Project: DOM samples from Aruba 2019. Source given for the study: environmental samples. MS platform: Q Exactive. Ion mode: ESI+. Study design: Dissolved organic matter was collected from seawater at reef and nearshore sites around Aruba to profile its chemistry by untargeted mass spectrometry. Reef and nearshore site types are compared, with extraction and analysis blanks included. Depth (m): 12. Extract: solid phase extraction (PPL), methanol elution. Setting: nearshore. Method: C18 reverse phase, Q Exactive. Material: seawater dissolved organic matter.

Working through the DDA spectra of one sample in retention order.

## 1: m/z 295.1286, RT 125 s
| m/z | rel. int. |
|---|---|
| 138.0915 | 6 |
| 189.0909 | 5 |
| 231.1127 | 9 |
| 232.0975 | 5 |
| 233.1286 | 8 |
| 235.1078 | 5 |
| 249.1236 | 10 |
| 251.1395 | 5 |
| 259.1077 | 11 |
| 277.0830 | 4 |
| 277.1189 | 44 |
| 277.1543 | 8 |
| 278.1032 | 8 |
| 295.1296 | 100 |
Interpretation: Composition C14H19N2O5+; not identified further.
Peak assignments: 138.0915 = C8H12NO+; 189.0909 = C12H13O2+; 231.1127 = C13H15N2O2+ (loss of CH2O2 + H2O); 232.0975 = C13H14NO3+ (loss of CH5NO2); 233.1286 = C13H17N2O2+ (loss of CH2O3); 235.1078 = C12H15N2O3+ (loss of C2H4O2); 249.1236 = C13H17N2O3+ (loss of CH2O2); 251.1395 = C13H19N2O3+ (loss of CO2); 259.1077 = C14H15N2O3+ (loss of 2 H2O); 277.1189 = C14H17N2O4+ (loss of H2O); 278.1032 = C14H16NO5+ (loss of NH3); 295.1296 = C14H19N2O5+ precursor

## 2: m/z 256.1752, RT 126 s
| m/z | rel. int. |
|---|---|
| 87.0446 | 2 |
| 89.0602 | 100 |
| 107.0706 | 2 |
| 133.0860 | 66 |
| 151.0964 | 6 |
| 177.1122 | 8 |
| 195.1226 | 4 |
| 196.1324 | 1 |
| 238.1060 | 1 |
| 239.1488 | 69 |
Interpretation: Best structure, with high confidence: pentaethylene glycol, OCCOCCOCCOCCOCCO (C10H22O6, [M+NH4]+).
Peak assignments: 89.0602 = C4H9O2+; 133.0860 = C6H13O3+; 151.0964 = C6H15O4+; 177.1122 = C8H17O4+ (loss of C2H9NO2); 195.1226 = C8H19O5+ (loss of C2H7NO); 239.1488 = C10H23O6+ (loss of NH3)
Chance of each structure for C10H22O6 [M+NH4]+: pentaethylene glycol, OCCOCCOCCOCCOCCO (91%); none of these (9%)

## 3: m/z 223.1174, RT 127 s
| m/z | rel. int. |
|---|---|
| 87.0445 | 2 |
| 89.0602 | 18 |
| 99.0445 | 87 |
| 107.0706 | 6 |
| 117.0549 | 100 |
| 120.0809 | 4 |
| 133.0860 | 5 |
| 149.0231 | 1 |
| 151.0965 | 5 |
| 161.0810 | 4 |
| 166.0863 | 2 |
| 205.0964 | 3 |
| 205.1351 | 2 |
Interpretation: Composition C9H19O6+; not identified further.
Peak assignments: 89.0602 = C4H9O2+; 99.0445 = C5H7O2+; 107.0706 = C4H11O3+; 117.0549 = C5H9O3+; 133.0860 = C6H13O3+ (loss of C3H6O3); 151.0965 = C6H15O4+ (loss of C3H4O2); 161.0810 = C7H13O4+ (loss of C2H6O2)

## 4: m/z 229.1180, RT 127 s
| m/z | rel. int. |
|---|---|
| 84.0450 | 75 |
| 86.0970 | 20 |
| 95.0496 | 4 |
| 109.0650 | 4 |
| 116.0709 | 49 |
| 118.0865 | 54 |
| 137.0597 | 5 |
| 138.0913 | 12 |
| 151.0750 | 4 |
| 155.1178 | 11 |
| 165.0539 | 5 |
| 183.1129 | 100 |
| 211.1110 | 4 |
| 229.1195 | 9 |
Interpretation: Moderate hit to Pyroglutamylvaline, CC(C)C(NC(=O)C1CCC(=O)N1)C(=O)O; C10H16N2O4 as [M+H]+. The formula is firmer than the structure.
Peak assignments: 84.0450 = C4H6NO+; 86.0970 = C5H12N+; 116.0709 = C5H10NO2+; 118.0865 = C5H12NO2+; 138.0913 = C8H12NO+ (loss of C2H5NO3); 155.1178 = C8H15N2O+ (loss of C2H2O3); 183.1129 = C9H15N2O2+ (loss of CH2O2); 229.1195 = C10H17N2O4+ precursor

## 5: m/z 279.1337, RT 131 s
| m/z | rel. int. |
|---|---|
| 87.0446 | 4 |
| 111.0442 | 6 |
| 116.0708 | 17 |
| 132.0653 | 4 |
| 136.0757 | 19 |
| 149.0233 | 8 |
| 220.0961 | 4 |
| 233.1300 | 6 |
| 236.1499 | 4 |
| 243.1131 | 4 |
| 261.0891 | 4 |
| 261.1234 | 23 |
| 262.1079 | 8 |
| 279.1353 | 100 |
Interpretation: Composition C14H19N2O4+; not identified further.
Peak assignments: 87.0446 = C4H7O2+; 111.0442 = C6H7O2+; 116.0708 = C5H10NO2+; 132.0653 = C5H10NO3+; 136.0757 = C8H10NO+; 149.0233 = C8H5O3+; 220.0961 = C12H14NO3+ (loss of C2H5NO); 243.1131 = C14H15N2O2+ (loss of 2 H2O); 261.1234 = C14H17N2O3+ (loss of H2O); 262.1079 = C14H16NO4+ (loss of NH3); 279.1353 = C14H19N2O4+ precursor

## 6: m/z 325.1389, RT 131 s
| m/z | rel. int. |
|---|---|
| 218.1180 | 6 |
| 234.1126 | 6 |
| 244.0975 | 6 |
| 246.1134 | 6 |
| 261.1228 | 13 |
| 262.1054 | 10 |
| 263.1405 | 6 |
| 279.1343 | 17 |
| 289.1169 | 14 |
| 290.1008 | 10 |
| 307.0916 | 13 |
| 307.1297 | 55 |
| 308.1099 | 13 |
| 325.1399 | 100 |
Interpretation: Composition C15H21N2O6+; not identified further.
Peak assignments: 218.1180 = C13H16NO2+; 234.1126 = C13H16NO3+ (loss of C2H5NO3); 244.0975 = C14H14NO3+ (loss of CH7NO3); 246.1134 = C14H16NO3+ (loss of CH5NO3); 261.1228 = C14H17N2O3+ (loss of CH2O2 + H2O); 279.1343 = C14H19N2O4+ (loss of CH2O2); 307.1297 = C15H19N2O5+ (loss of H2O); 325.1399 = C15H21N2O6+ precursor

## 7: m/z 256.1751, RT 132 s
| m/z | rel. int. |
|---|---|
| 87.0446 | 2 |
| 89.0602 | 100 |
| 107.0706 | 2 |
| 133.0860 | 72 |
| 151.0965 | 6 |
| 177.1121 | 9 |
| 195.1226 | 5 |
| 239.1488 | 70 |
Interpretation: Best structure, with high confidence: pentaethylene glycol, OCCOCCOCCOCCOCCO (C10H22O6, [M+NH4]+). Class: Organooxygen compounds.
Peak assignments: 89.0602 = C4H9O2+; 133.0860 = C6H13O3+; 151.0965 = C6H15O4+; 177.1121 = C8H17O4+ (loss of C2H9NO2); 195.1226 = C8H19O5+ (loss of C2H7NO); 239.1488 = C10H23O6+ (loss of NH3)
Chance of each structure for C10H22O6 [M+NH4]+: pentaethylene glycol, OCCOCCOCCOCCOCCO (91%); none of these (9%)

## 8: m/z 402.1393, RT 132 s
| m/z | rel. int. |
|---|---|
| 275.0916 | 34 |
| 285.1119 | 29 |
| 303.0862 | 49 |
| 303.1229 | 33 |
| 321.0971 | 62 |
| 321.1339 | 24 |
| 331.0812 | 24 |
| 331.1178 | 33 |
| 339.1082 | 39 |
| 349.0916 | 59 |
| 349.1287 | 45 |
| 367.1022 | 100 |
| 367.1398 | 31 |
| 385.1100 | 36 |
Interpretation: Likely formula C17H20O10 ([M+NH4]+, ion C17H24NO10+).
Peak assignments: 275.0916 = C15H15O5+; 303.0862 = C16H15O6+ (loss of CH9NO4); 321.0971 = C16H17O7+ (loss of CH7NO3); 331.0812 = C17H15O7+ (loss of H9NO3); 339.1082 = C16H19O8+ (loss of CH5NO2); 349.0916 = C17H17O8+ (loss of 2 H2O + NH3); 367.1022 = C17H19O9+ (loss of H2O + NH3)

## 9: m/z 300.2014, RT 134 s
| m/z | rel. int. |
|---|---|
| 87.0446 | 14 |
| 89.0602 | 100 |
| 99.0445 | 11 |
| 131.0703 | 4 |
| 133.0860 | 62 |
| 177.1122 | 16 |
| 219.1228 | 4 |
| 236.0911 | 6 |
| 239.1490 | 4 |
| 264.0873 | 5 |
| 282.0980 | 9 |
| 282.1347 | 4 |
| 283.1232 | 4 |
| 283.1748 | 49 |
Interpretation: Best structure, with high confidence: Hexaethylene glycol, OCCOCCOCCOCCOCCOCCO (C12H26O7, [M+NH4]+). Class: Organooxygen compounds.
Peak assignments: 87.0446 = C4H7O2+; 89.0602 = C4H9O2+; 99.0445 = C5H7O2+; 133.0860 = C6H13O3+; 283.1748 = C12H27O7+ (loss of NH3)
Chance of each structure for C12H26O7 [M+NH4]+: Hexaethylene glycol, OCCOCCOCCOCCOCCOCCO (92%); none of these (8%)

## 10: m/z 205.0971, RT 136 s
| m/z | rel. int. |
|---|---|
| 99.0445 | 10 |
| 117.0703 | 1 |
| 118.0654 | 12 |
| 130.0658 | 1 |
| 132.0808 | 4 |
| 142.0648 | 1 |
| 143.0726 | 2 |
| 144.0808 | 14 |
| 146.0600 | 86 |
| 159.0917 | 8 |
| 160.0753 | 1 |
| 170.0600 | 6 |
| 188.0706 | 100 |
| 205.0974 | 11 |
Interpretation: [M+H]+ of Tryptophan (C11H12N2O2); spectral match. NC(Cc1c[nH]c2ccccc12)C(=O)O Alternative with the same formula: O=C(O)CNCc1c[nH]c2ccccc12. Compound class: Indoles and derivatives.
Peak assignments: 118.0654 = C8H8N+ (loss of C3H5NO2); 130.0658 = C9H8N+ (loss of C2H5NO2); 132.0808 = C9H10N+ (loss of C2H3NO2); 142.0648 = C10H8N+ (loss of CH5NO2); 144.0808 = C10H10N+ (loss of CH3NO2); 146.0600 = C9H8NO+ (loss of C2H5NO); 159.0917 = C10H11N2+ (loss of CH2O2); 160.0753 = C10H10NO+ (loss of CH3NO); 170.0600 = C11H8NO+ (loss of H2O + NH3); 188.0706 = C11H10NO2+ (loss of NH3); 205.0974 = C11H13N2O2+ precursor

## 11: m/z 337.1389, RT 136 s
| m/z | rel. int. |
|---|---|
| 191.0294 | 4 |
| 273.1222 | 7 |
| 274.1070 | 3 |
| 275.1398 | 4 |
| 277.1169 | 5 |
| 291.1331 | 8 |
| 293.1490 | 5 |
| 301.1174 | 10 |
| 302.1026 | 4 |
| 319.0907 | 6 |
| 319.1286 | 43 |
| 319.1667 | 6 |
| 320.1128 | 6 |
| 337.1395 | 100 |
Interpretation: Likely formula C16H20N2O6 ([M+H]+, ion C16H21N2O6+).
Peak assignments: 191.0294 = C5H7N2O6+; 274.1070 = C15H16NO4+ (loss of CH5NO2); 275.1398 = C15H19N2O3+ (loss of CH2O3); 293.1490 = C15H21N2O4+ (loss of CO2); 302.1026 = C16H16NO5+ (loss of H2O + NH3); 319.1286 = C16H19N2O5+ (loss of H2O); 320.1128 = C16H18NO6+ (loss of NH3); 337.1395 = C16H21N2O6+ precursor

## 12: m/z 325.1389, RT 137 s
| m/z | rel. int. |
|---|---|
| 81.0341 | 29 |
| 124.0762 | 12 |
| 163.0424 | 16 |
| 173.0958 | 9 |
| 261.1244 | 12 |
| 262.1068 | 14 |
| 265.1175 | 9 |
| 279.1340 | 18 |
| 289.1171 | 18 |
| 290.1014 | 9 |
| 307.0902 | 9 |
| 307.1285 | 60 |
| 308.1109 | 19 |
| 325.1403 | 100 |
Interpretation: Composition C15H21N2O6+; not identified further.
Peak assignments: 81.0341 = C5H5O+; 124.0762 = C7H10NO+; 173.0958 = C12H13O+; 261.1244 = C14H17N2O3+ (loss of CH2O2 + H2O); 262.1068 = C14H16NO4+ (loss of CH5NO2); 279.1340 = C14H19N2O4+ (loss of CH2O2); 307.1285 = C15H19N2O5+ (loss of H2O); 325.1403 = C15H21N2O6+ precursor

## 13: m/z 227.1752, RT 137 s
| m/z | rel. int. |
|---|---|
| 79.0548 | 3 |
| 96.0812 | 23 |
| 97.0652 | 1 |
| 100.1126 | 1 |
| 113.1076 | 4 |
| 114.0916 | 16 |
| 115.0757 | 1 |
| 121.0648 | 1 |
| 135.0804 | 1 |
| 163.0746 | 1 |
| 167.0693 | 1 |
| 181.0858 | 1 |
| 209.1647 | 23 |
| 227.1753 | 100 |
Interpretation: Composition C12H23N2O2+; not identified further.
Peak assignments: 79.0548 = C6H7+; 96.0812 = C6H10N+; 113.1076 = C6H13N2+; 114.0916 = C6H12NO+; 115.0757 = C6H11O2+; 209.1647 = C12H21N2O+ (loss of H2O); 227.1753 = C12H23N2O2+ precursor

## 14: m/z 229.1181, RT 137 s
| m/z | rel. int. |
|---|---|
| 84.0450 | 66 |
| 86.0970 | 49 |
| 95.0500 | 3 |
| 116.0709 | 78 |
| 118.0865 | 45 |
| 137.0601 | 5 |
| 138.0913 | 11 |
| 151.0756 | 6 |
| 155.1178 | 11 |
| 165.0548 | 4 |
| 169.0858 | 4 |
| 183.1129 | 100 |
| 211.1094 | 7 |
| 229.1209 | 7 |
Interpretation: Tentative: Pyroglutamylvaline (C10H16N2O4, [M+H]+), CC(C)C(NC(=O)C1CCC(=O)N1)C(=O)O, or a close isomer. Class: Organic acids and derivatives > Carboxylic acids and derivatives.
Peak assignments: 84.0450 = C4H6NO+; 86.0970 = C5H12N+; 116.0709 = C5H10NO2+; 118.0865 = C5H12NO2+; 138.0913 = C8H12NO+ (loss of C2H5NO3); 155.1178 = C8H15N2O+ (loss of C2H2O3); 183.1129 = C9H15N2O2+ (loss of CH2O2); 229.1209 = C10H17N2O4+ precursor

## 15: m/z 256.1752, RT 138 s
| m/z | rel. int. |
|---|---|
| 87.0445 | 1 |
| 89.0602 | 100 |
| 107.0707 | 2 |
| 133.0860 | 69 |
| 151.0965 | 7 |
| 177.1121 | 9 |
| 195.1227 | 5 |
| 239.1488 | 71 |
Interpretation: Best structure, with high confidence: pentaethylene glycol, OCCOCCOCCOCCOCCO (C10H22O6, [M+NH4]+). Class: Organooxygen compounds.
Peak assignments: 89.0602 = C4H9O2+; 133.0860 = C6H13O3+; 151.0965 = C6H15O4+; 177.1121 = C8H17O4+ (loss of C2H9NO2); 195.1227 = C8H19O5+ (loss of C2H7NO); 239.1488 = C10H23O6+ (loss of NH3)
Chance of each structure for C10H22O6 [M+NH4]+: pentaethylene glycol, OCCOCCOCCOCCOCCO (91%); none of these (9%)

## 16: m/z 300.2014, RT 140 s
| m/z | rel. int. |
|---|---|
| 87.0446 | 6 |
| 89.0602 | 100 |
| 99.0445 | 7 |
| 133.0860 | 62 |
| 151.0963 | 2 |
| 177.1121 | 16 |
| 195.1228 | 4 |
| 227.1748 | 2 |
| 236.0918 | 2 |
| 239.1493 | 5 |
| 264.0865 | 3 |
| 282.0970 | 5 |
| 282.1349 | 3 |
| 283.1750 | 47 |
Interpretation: Best structure, with high confidence: Hexaethylene glycol, OCCOCCOCCOCCOCCOCCO (C12H26O7, [M+NH4]+). Class: Organooxygen compounds.
Peak assignments: 87.0446 = C4H7O2+; 89.0602 = C4H9O2+; 99.0445 = C5H7O2+; 133.0860 = C6H13O3+; 195.1228 = C8H19O5+; 239.1493 = C10H23O6+ (loss of C2H7NO); 283.1750 = C12H27O7+ (loss of NH3)
Chance of each structure for C12H26O7 [M+NH4]+: Hexaethylene glycol, OCCOCCOCCOCCOCCOCCO (94%); none of these (6%)

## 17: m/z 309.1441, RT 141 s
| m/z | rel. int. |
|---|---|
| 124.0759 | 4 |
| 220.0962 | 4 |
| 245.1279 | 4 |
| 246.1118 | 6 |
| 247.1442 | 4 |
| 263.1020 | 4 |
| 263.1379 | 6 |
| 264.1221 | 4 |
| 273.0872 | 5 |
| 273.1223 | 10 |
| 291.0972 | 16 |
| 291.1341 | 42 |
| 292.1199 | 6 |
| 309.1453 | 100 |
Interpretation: Composition C15H21N2O5+; not identified further.
Peak assignments: 124.0759 = C7H10NO+; 220.0962 = C12H14NO3+ (loss of C3H7NO2); 245.1279 = C14H17N2O2+ (loss of CH2O2 + H2O); 246.1118 = C14H16NO3+ (loss of CH5NO2); 247.1442 = C14H19N2O2+ (loss of CH2O3); 263.1020 = C13H15N2O4+ (loss of C2H6O); 291.1341 = C15H19N2O4+ (loss of H2O); 309.1453 = C15H21N2O5+ precursor

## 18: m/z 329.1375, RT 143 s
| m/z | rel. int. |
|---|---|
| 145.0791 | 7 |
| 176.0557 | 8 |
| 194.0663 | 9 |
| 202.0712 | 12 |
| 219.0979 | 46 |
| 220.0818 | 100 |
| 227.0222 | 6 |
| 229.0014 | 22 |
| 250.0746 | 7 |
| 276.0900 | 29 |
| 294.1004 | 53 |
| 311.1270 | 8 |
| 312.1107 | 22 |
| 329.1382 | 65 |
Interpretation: Level 4: C11H24N2O7S | [M+H]+.
Peak assignments: 145.0791 = C6H13N2S+; 176.0557 = C6H10NO5+; 194.0663 = C6H12NO6+; 202.0712 = C8H12NO5+; 219.0979 = C8H15N2O5+; 220.0818 = C8H14NO6+; 227.0222 = C6H11O7S+; 250.0746 = C9H16NO5S+ (loss of C2H9NO2); 276.0900 = C11H18NO5S+ (loss of 2 H2O + NH3); 294.1004 = C11H20NO6S+ (loss of H2O + NH3); 311.1270 = C11H23N2O6S+ (loss of H2O); 312.1107 = C11H22NO7S+ (loss of NH3); 329.1382 = C11H25N2O7S+ precursor

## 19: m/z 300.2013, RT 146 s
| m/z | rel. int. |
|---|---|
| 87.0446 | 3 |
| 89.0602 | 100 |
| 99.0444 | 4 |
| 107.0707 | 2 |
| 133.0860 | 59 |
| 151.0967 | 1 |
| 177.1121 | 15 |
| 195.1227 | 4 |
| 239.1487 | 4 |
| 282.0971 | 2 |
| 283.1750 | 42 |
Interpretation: Best structure, with high confidence: Hexaethylene glycol, OCCOCCOCCOCCOCCOCCO (C12H26O7, [M+NH4]+). Class: Organooxygen compounds.
Peak assignments: 89.0602 = C4H9O2+; 99.0444 = C5H7O2+; 133.0860 = C6H13O3+; 239.1487 = C10H23O6+ (loss of C2H7NO); 283.1750 = C12H27O7+ (loss of NH3)
Chance of each structure for C12H26O7 [M+NH4]+: Hexaethylene glycol, OCCOCCOCCOCCOCCOCCO (95%); none of these (5%)

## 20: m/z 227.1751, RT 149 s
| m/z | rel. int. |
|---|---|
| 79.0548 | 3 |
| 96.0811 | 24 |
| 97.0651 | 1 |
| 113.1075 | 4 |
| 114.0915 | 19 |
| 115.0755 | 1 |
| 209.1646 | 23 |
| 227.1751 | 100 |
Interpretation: Composition C12H23N2O2+; not identified further.
Peak assignments: 79.0548 = C6H7+; 96.0811 = C6H10N+; 113.1075 = C6H13N2+; 114.0915 = C6H12NO+; 115.0755 = C6H11O2+; 209.1646 = C12H21N2O+ (loss of H2O); 227.1751 = C12H23N2O2+ precursor

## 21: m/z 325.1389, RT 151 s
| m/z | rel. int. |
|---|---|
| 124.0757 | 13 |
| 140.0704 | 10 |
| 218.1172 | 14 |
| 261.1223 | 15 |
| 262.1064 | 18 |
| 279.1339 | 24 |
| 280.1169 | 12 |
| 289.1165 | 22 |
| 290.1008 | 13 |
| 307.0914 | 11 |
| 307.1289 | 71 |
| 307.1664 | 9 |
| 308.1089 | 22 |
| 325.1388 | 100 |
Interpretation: Composition C15H21N2O6+; not identified further.
Peak assignments: 124.0757 = C7H10NO+; 140.0704 = C7H10NO2+; 218.1172 = C13H16NO2+; 279.1339 = C14H19N2O4+ (loss of CH2O2); 307.1289 = C15H19N2O5+ (loss of H2O); 325.1388 = C15H21N2O6+ precursor

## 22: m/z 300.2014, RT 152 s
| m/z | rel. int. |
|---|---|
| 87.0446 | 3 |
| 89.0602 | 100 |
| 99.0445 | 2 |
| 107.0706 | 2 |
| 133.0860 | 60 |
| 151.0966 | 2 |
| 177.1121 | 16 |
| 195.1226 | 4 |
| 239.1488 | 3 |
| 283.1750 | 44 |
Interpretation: Best structure, with high confidence: Hexaethylene glycol, OCCOCCOCCOCCOCCOCCO (C12H26O7, [M+NH4]+). Class: Organooxygen compounds.
Peak assignments: 89.0602 = C4H9O2+; 133.0860 = C6H13O3+; 283.1750 = C12H27O7+ (loss of NH3)
Chance of each structure for C12H26O7 [M+NH4]+: Hexaethylene glycol, OCCOCCOCCOCCOCCOCCO (95%); none of these (5%)

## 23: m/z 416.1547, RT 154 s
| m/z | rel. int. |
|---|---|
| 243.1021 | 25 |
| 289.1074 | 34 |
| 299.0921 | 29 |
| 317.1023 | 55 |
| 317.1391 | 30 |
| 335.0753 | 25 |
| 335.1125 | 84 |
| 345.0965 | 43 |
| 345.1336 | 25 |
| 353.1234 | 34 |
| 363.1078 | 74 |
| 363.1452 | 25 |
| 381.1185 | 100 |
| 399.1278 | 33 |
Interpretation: Likely formula C18H22O10 ([M+NH4]+, ion C18H26NO10+).
Peak assignments: 243.1021 = C15H15O3+; 289.1074 = C16H17O5+; 299.0921 = C17H15O5+; 317.1023 = C17H17O6+ (loss of CH9NO4); 335.1125 = C17H19O7+ (loss of CH7NO3); 345.0965 = C18H17O7+ (loss of H9NO3); 353.1234 = C17H21O8+ (loss of CH5NO2); 363.1078 = C18H19O8+ (loss of 2 H2O + NH3); 381.1185 = C18H21O9+ (loss of H2O + NH3); 399.1278 = C18H23O10+ (loss of NH3)

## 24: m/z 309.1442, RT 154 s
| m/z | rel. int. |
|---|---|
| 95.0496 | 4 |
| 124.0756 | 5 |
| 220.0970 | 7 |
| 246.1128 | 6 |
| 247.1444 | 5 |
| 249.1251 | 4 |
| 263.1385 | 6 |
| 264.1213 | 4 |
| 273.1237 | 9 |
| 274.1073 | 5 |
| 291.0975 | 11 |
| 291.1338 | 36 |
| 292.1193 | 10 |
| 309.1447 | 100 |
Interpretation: Composition C15H21N2O5+; not identified further.
Peak assignments: 95.0496 = C6H7O+; 124.0756 = C7H10NO+; 220.0970 = C12H14NO3+ (loss of C3H7NO2); 246.1128 = C14H16NO3+ (loss of CH5NO2); 247.1444 = C14H19N2O2+ (loss of CH2O3); 263.1385 = C14H19N2O3+ (loss of CH2O2); 273.1237 = C15H17N2O3+ (loss of 2 H2O); 274.1073 = C15H16NO4+ (loss of H2O + NH3); 291.1338 = C15H19N2O4+ (loss of H2O); 309.1447 = C15H21N2O5+ precursor

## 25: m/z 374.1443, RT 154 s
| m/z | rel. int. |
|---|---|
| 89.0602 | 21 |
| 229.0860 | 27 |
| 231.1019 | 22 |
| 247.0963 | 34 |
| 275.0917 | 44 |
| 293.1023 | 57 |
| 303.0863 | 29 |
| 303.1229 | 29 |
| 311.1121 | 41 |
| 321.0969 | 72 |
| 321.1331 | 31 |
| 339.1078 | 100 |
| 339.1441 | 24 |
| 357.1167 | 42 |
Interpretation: Composition C16H24NO9+; not identified further.
Peak assignments: 89.0602 = C4H9O2+; 229.0860 = C14H13O3+; 231.1019 = C14H15O3+; 247.0963 = C14H15O4+; 275.0917 = C15H15O5+ (loss of CH9NO4); 293.1023 = C15H17O6+ (loss of CH7NO3); 303.0863 = C16H15O6+ (loss of H9NO3); 311.1121 = C15H19O7+ (loss of CH5NO2); 321.0969 = C16H17O7+ (loss of 2 H2O + NH3); 339.1078 = C16H19O8+ (loss of H2O + NH3)

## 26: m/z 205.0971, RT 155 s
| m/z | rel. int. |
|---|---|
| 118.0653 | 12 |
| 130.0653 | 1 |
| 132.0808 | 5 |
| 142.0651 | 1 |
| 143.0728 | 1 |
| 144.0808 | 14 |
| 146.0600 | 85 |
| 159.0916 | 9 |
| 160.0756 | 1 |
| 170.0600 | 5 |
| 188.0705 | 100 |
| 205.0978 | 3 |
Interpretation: Level 2: Tryptophan | C11H12N2O2 | [M+H]+ | NC(Cc1c[nH]c2ccccc12)C(=O)O The isomer O=C(O)CNCc1c[nH]c2ccccc12 fits about as well.
Peak assignments: 118.0653 = C8H8N+ (loss of C3H5NO2); 130.0653 = C9H8N+ (loss of C2H5NO2); 132.0808 = C9H10N+ (loss of C2H3NO2); 142.0651 = C10H8N+ (loss of CH5NO2); 144.0808 = C10H10N+ (loss of CH3NO2); 146.0600 = C9H8NO+ (loss of C2H5NO); 159.0916 = C10H11N2+ (loss of CH2O2); 160.0756 = C10H10NO+ (loss of CH3NO); 170.0600 = C11H8NO+ (loss of H2O + NH3); 188.0705 = C11H10NO2+ (loss of NH3); 205.0978 = C11H13N2O2+ precursor

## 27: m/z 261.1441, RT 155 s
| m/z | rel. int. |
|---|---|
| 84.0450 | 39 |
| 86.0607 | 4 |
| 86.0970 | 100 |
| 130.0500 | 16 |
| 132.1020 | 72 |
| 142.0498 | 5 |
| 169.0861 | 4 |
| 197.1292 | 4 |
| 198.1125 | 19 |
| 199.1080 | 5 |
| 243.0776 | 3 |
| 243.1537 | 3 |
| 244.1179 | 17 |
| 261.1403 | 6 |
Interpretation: [M+H]+ of gamma-Glutamylleucine (C11H20N2O5); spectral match. CC(C)CC(NC(=O)CCC(N)C(=O)O)C(=O)O Isomers are not excluded.
Peak assignments: 84.0450 = C4H6NO+; 86.0607 = C4H8NO+; 86.0970 = C5H12N+; 130.0500 = C5H8NO3+; 132.1020 = C6H14NO2+; 142.0498 = C6H8NO3+; 169.0861 = C9H13O3+ (loss of C2H8N2O2); 198.1125 = C10H16NO3+ (loss of CH5NO2); 244.1179 = C11H18NO5+ (loss of NH3)

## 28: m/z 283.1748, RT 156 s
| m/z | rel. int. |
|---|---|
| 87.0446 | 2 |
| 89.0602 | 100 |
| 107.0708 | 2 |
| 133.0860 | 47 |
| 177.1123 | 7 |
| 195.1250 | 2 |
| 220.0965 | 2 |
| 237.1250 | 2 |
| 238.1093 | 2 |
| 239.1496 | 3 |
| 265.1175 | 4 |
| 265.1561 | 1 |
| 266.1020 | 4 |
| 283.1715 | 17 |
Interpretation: Hexaethylene glycol, C12H26O7, [M+H]+, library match (level 2). SMILES OCCOCCOCCOCCOCCOCCO. (Organooxygen compounds) May be an in-source fragment of 22.
Peak assignments: 87.0446 = C4H7O2+; 89.0602 = C4H9O2+; 133.0860 = C6H13O3+; 177.1123 = C8H17O4+; 239.1496 = C10H23O6+ (loss of C2H4O)

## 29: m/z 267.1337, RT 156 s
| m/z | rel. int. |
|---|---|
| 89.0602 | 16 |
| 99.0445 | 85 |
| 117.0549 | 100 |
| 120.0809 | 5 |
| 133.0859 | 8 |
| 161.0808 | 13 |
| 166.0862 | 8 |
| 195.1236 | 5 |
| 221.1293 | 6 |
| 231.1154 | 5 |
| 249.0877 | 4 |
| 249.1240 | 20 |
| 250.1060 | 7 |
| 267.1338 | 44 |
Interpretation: Likely formula C13H18N2O4 ([M+H]+, ion C13H19N2O4+).
Peak assignments: 89.0602 = C4H9O2+; 99.0445 = C5H7O2+; 117.0549 = C5H9O3+; 120.0809 = C8H10N+; 133.0859 = C6H13O3+; 161.0808 = C7H13O4+; 166.0862 = C9H12NO2+; 221.1293 = C12H17N2O2+ (loss of CH2O2); 249.1240 = C13H17N2O3+ (loss of H2O); 267.1338 = C13H19N2O4+ precursor

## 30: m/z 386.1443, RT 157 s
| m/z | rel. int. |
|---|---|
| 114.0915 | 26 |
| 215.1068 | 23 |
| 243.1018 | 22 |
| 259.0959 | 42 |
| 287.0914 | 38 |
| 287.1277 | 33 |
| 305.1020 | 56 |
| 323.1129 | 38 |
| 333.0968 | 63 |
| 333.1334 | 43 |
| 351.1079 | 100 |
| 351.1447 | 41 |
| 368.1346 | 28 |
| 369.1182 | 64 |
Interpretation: Composition C17H24NO9+; not identified further.
Peak assignments: 215.1068 = C14H15O2+; 243.1018 = C15H15O3+; 259.0959 = C15H15O4+; 287.0914 = C16H15O5+ (loss of CH9NO4); 305.1020 = C16H17O6+ (loss of CH7NO3); 323.1129 = C16H19O7+ (loss of CH5NO2); 333.0968 = C17H17O7+ (loss of 2 H2O + NH3); 351.1079 = C17H19O8+ (loss of H2O + NH3); 368.1346 = C17H22NO8+ (loss of H2O); 369.1182 = C17H21O9+ (loss of NH3)

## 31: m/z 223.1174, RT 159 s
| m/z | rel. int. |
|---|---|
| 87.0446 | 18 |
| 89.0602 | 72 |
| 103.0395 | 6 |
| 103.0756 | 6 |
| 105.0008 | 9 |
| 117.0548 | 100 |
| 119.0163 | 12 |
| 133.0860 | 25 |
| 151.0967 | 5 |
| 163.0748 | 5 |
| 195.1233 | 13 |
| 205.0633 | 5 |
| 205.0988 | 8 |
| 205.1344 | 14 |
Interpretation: Likely formula C9H18O6 ([M+H]+, ion C9H19O6+).
Peak assignments: 87.0446 = C4H7O2+; 89.0602 = C4H9O2+; 103.0395 = C4H7O3+; 103.0756 = C5H11O2+; 117.0548 = C5H9O3+; 133.0860 = C6H13O3+ (loss of C3H6O3); 151.0967 = C6H15O4+ (loss of C3H4O2); 195.1233 = C8H19O5+ (loss of CO)

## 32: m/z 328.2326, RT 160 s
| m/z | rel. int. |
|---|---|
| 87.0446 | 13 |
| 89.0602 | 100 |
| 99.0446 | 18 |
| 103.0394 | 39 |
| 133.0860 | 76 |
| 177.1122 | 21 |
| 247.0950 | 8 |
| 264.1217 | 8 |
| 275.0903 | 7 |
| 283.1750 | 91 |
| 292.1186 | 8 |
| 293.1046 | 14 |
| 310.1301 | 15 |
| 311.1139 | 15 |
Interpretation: Likely formula C14H30O7 ([M+NH4]+, ion C14H34NO7+). Class: Organooxygen compounds.
Peak assignments: 87.0446 = C4H7O2+; 89.0602 = C4H9O2+; 99.0446 = C5H7O2+; 103.0394 = C4H7O3+; 133.0860 = C6H13O3+; 177.1122 = C8H17O4+; 283.1750 = C12H27O7+ (loss of C2H7N)

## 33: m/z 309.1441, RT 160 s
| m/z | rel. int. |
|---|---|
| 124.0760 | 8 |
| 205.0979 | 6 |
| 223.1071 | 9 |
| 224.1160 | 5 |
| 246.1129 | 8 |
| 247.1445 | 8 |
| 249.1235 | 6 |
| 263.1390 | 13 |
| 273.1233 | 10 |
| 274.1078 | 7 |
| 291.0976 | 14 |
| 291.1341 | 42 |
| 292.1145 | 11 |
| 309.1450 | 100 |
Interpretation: Composition C15H21N2O5+; not identified further.
Peak assignments: 124.0760 = C7H10NO+; 205.0979 = C11H13N2O2+; 223.1071 = C11H15N2O3+ (loss of C4H6O2); 224.1160 = C11H16N2O3+•; 246.1129 = C14H16NO3+ (loss of CH5NO2); 247.1445 = C14H19N2O2+ (loss of CH2O3); 249.1235 = C13H17N2O3+ (loss of C2H4O2); 263.1390 = C14H19N2O3+ (loss of CH2O2); 273.1233 = C15H17N2O3+ (loss of 2 H2O); 274.1078 = C15H16NO4+ (loss of H2O + NH3); 291.1341 = C15H19N2O4+ (loss of H2O); 309.1450 = C15H21N2O5+ precursor
